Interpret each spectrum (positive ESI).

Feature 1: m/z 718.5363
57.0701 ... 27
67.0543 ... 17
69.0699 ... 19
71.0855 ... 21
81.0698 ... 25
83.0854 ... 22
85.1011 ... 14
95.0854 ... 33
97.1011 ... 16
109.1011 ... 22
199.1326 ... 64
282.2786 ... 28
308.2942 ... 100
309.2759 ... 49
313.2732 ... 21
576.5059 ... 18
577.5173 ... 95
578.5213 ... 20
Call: Peaks explained: 577.5173 C37H69O4+, 308.2942 C20H38NO+, 199.1326 C11H19O3+. phosphatidylethanolamine; PE 34:1; C39H76NO8P; [M+H]+. Elutes at 564 s.

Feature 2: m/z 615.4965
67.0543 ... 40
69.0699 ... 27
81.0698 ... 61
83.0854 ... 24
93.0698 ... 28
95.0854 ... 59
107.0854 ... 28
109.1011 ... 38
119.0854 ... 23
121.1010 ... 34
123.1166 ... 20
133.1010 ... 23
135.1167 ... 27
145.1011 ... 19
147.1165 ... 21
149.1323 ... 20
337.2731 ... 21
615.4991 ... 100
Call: Main product ions: 95.0854 C7H11+, 81.0698 C6H9+, 67.0543 C5H7+. Composition C39H67O5+; not identified further. Estimated probability 0.99. Elutes at 565 s.

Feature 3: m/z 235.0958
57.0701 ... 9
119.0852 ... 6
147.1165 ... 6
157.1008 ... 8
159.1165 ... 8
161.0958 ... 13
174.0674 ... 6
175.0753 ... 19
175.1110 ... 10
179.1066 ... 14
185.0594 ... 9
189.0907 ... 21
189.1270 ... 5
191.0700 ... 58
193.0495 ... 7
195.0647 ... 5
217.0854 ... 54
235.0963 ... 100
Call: Fragments: 217.0854 C13H13O3+, 191.0700 C11H11O3+, 189.0907 C12H13O2+, 175.0753 C11H11O2+. Composition C13H15O4+; not identified further. Estimated probability 1.00. Elutes at 565 s.

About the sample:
Organism or sample type: Alternaria
Instrument: Q Exactive
Sample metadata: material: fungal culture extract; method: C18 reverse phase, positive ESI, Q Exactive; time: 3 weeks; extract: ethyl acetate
Dataset: Chemical and Genetic Fungal Diversity
